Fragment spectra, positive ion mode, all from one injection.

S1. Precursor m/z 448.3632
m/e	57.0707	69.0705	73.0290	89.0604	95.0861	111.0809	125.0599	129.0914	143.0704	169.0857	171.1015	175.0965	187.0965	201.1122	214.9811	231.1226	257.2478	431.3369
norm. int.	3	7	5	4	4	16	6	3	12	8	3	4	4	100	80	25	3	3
ion	-	C5H9+	C3H5O2+	-	-	C7H11O+	C7H9O2+	-	C7H11O3+	C9H13O3+	-	C8H15O4+	C9H15O4+	C10H17O4+	-	C11H19O5+	-	-
ID: C24H50NO6+; most likely C24H46O6 as [M+NH4]+. No structure assigned. RT = 700 s

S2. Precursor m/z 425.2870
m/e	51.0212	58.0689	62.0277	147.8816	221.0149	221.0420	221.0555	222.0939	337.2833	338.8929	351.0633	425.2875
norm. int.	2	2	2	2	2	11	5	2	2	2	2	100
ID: No annotation. RT = 780 s

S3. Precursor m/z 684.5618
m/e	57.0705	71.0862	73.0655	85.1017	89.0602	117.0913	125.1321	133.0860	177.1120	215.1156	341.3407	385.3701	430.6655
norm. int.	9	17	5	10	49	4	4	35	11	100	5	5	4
ion	C4H9+	C5H11+	C4H9O+	C6H13+	-	C6H13O2+	-	-	-	-	-	-	-
ID: Ion formula C36H78NO10+; adduct and structure open. RT = 795 s

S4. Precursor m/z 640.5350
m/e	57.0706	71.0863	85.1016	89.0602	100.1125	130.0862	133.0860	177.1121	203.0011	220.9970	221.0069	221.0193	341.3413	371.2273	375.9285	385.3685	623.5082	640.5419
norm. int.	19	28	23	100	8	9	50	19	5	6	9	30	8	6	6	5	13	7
ion	C4H9+	C5H11+	C6H13+	-	-	-	-	-	-	-	-	-	C22H45O2+	C16H35O9+	-	-	-	precursor
ID: C34H74NO9+; most likely C34H70O9 as [M+NH4]+. No structure assigned. RT = 797 s.
Structure candidates for C34H70O9 [M+NH4]+, most likely first: CCCCCCCCCCCCCCCCCCOCCOCCOCCOCCOCCOCCOCCOCCO: 0.30 | other: 0.70

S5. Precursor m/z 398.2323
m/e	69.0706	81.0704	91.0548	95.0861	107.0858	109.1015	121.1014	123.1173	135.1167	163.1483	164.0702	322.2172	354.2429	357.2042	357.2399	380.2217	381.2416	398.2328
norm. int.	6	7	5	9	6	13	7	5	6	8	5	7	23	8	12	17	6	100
ion	C5H9+	C6H9+	C7H7+	C7H11+	C8H11+	C8H13+	C9H13+	C9H15+	C10H15+	C12H19+	C9H10NO2+	C22H28NO+ (loss of C2H4O3)	C23H32NO2+ (loss of CO2)	-	-	C24H30NO3+ (loss of H2O)	-	precursor
ID: Ion formula C24H32NO4+; adduct and structure open. RT = 648 s

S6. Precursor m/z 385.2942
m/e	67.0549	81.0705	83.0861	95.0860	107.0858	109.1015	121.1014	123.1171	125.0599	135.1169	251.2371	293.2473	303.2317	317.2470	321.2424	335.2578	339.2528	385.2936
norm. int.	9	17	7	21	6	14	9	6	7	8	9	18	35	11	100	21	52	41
ion	C5H7+	C6H9+	C6H11+	C7H11+	C8H11+	C8H13+	C9H13+	C9H15+	C7H9O2+	C10H15+	C17H31O+	C19H33O2+ (loss of C3H8O3)	C20H31O2+ (loss of C2H10O3)	-	C20H33O3+ (loss of C2H8O2)	C21H35O3+ (loss of CH6O2)	C20H35O4+ (loss of C2H6O)	precursor
ID: Ion formula C22H41O5+; adduct and structure open. RT = 666 s

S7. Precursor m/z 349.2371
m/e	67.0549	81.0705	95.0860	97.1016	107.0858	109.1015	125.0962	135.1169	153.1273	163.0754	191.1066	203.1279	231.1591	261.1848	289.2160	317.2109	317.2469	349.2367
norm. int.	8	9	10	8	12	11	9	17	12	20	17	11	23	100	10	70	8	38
ion	C5H7+	C6H9+	C7H11+	C7H13+	C8H11+	C8H13+	C8H13O+	C10H15+	C10H17O+	C10H11O2+	C12H15O2+	C10H19O4+	C12H23O4+	C17H25O2+ (loss of C4H8O2)	C19H29O2+ (loss of C2H4O2)	C20H29O3+ (loss of CH4O)	-	precursor
ID: Ion formula C21H33O4+; adduct and structure open. RT = 673 s

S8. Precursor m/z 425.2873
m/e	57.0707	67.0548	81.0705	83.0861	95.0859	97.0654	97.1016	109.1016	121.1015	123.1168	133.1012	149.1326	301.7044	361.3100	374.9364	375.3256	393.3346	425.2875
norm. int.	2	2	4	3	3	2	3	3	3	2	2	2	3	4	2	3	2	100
ion	C4H9+	C5H7+	C6H9+	C6H11+	C7H11+	C6H9O+	C7H13+	C8H13+	C9H13+	C9H15+	C10H13+	C11H17+	-	-	-	-	-	precursor
ID: Ion formula C22H42NaO6+; adduct and structure open. This ion alone may not settle the call. RT = 711 s

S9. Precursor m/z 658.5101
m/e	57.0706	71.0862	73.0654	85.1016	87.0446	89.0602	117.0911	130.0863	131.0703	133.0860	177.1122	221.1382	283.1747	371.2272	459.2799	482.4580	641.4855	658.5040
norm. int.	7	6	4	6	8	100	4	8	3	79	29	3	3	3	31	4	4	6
ion	C4H9+	C5H11+	-	C6H13+	C4H7O2+	C4H9O2+	C6H13O2+	-	-	C6H13O3+	C8H17O4+	-	-	-	C20H43O11+	-	-	precursor
ID: Ion formula C33H72NO11+; adduct and structure open. RT = 659 s

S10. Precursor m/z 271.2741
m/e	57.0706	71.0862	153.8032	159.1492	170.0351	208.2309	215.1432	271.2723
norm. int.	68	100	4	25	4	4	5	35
ion	C4H9+	C5H11+	-	C8H19N2O+	-	-	-	precursor
ID: C16H35N2O+; most likely C16H34N2O as [M+H]+. No structure assigned. RT = 688 s.
Structure candidates for C16H34N2O [M+H]+, most likely first: N,N-dioctylnitrous amide, CCCCCCCCN(CCCCCCCC)N=O: 0.39 | N,N-bis(2-ethylhexyl)nitrous amide, CCCCC(CC)CN(CC(CC)CCCC)N=O: 0.11 | other: 0.50

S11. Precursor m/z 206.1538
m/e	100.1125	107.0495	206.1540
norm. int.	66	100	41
ion	C6H14N+	C7H7O+ (loss of C6H13N)	precursor
ID: C13H20NO+; most likely C13H19NO as [M+H]+. No structure assigned. RT = 815 s.
Structure candidates for C13H19NO [M+H]+, most likely first: 2-[(cyclohexylamino)methyl]phenol, Oc1ccccc1CNC1CCCCC1: 0.46 | other: 0.54

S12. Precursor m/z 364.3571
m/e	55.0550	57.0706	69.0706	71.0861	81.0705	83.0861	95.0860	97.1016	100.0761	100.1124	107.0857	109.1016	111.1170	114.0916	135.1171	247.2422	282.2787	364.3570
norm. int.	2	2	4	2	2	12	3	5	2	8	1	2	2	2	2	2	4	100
ion	C4H7+	C4H9+	C5H9+	C5H11+	C6H9+	C6H11+	C7H11+	C7H13+	C5H10NO+	C6H14N+	C8H11+	C8H13+	C8H15+	C6H12NO+	C10H15+	C18H31+	-	precursor
ID: Ion formula C24H46NO+; adduct and structure open. RT = 765 s

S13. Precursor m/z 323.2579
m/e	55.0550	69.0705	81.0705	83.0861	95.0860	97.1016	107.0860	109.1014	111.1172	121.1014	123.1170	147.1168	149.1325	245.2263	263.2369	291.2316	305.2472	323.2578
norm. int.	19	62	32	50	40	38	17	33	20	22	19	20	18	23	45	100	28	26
ion	C4H7+	C5H9+	C6H9+	C6H11+	C7H11+	C7H13+	C8H11+	C8H13+	C8H15+	C9H13+	C9H15+	C11H15+	C11H17+	C18H29+ (loss of C2H6O3)	C18H31O+ (loss of C2H4O2)	C19H31O2+ (loss of CH4O)	-	precursor
ID: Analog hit: FA 18:1;O methyl ester | [M+H-H2O]+ | delta +27.9949 | +CO. That gives C20H35O3+. The scaffold is a hypothesis. RT = 661 s

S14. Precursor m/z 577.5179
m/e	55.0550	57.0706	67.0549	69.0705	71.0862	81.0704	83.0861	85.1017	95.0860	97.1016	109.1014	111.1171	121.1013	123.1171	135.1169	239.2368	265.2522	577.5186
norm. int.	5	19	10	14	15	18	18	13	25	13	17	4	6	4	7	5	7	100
ion	C4H7+	C4H9+	C5H7+	C5H9+	C5H11+	C6H9+	C6H11+	C6H13+	C7H11+	C7H13+	C8H13+	C8H15+	C9H13+	C9H15+	C10H15+	C16H31O+	C18H33O+	precursor
ID: Ion formula C37H69O4+; adduct and structure open. RT = 828 s

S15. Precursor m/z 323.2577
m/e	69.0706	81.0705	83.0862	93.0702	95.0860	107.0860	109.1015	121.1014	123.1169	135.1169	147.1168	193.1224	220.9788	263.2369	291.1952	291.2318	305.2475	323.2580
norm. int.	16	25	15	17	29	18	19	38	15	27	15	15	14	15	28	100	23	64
ion	C5H9+	C6H9+	C6H11+	C7H9+	C7H11+	C8H11+	C8H13+	C9H13+	C9H15+	C10H15+	C11H15+	C12H17O2+	-	C18H31O+ (loss of C2H4O2)	-	C19H31O2+ (loss of CH4O)	-	precursor
ID: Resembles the [M+H-H2O]+ spectrum of FA 18:1;O methyl ester (m/z 295.2632); the precursor differs by +CO. That gives C20H35O3+. Treat the relationship as a lead only. RT = 640 s

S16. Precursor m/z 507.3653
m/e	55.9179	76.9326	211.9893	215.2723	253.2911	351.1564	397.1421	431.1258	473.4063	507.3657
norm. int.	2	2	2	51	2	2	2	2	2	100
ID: No annotation. RT = 748 s

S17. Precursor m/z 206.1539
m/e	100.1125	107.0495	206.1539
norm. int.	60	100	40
ion	C6H14N+	C7H7O+ (loss of C6H13N)	precursor
ID: C13H20NO+; most likely C13H19NO as [M+H]+. No structure assigned. Likely class: Phenols. RT = 836 s.
Structure candidates for C13H19NO [M+H]+, most likely first: 2-[(cyclohexylamino)methyl]phenol, Oc1ccccc1CNC1CCCCC1: 0.46 | other: 0.54

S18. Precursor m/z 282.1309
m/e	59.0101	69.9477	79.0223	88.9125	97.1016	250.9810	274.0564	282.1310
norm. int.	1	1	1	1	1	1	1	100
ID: No confident match or formula. RT = 728 s

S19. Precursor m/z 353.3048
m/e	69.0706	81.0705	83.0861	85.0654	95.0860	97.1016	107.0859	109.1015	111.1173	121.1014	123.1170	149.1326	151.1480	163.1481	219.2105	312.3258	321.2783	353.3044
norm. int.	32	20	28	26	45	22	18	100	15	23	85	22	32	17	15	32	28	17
ion	C5H9+	C6H9+	C6H11+	C5H9O+	C7H11+	C7H13+	C8H11+	C8H13+	C8H15+	C9H13+	C9H15+	C11H17+	C11H19+	C12H19+	C16H27+	-	-	precursor
ID: C22H41O3+; most likely C22H40O3 as [M+H]+. No structure assigned. RT = 688 s

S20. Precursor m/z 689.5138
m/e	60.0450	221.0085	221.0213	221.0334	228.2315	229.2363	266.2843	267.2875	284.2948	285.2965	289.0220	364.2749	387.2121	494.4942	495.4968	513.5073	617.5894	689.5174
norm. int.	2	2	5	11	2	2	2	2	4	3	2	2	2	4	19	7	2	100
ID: Unassigned. RT = 796 s

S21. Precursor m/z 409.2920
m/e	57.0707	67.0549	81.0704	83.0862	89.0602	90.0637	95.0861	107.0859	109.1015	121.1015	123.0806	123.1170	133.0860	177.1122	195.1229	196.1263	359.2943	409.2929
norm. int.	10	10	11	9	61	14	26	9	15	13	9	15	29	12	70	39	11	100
ion	C4H9+	C5H7+	C6H9+	C6H11+	-	-	C7H11+	C8H11+	C8H13+	C9H13+	C8H11O+	C9H15+	-	-	C8H19O5+	-	-	precursor
ID: Ion formula C22H42NaO5+; adduct and structure open. RT = 681 s

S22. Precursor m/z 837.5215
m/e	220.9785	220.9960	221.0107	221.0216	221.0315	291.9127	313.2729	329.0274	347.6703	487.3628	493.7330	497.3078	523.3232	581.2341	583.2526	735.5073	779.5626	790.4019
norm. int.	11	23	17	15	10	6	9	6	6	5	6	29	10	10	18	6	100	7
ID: Unknown. RT = 829 s

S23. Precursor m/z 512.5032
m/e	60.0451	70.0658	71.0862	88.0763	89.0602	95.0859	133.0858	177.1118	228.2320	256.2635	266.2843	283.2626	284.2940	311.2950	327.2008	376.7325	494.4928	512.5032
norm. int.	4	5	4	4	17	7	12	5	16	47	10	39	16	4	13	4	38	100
ion	C2H6NO+	C4H8N+	C5H11+	C4H10NO+	-	C7H11+	-	-	C14H30NO+	C16H34NO+	C18H36N+	-	-	C20H39O2+	-	-	C32H64NO2+ (loss of H2O)	precursor
ID: Ion formula C32H66NO3+; adduct and structure open. May be an in-source fragment. RT = 710 s

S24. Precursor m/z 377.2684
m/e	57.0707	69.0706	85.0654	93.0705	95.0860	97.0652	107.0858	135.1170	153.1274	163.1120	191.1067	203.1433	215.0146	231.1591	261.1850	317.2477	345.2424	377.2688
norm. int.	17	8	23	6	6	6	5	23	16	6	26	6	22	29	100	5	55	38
ion	C4H9+	C5H9+	C5H9O+	C7H9+	C7H11+	C6H9O+	C8H11+	C10H15+	C10H17O+	C11H15O+	C12H15O2+	C14H19O+	-	C12H23O4+	C17H25O2+	C21H33O2+ (loss of C2H4O2)	C22H33O3+ (loss of CH4O)	precursor
ID: Ion formula C23H37O4+; adduct and structure open. RT = 698 s

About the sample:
Source given for the study: environmental samples
Preparation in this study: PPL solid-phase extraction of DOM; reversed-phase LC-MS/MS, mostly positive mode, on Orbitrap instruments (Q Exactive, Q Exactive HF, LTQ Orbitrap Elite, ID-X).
Sample metadata: extract: PPL solid-phase extraction; method: laboratory 8; material: marine dissolved organic matter, PPL extract
Project: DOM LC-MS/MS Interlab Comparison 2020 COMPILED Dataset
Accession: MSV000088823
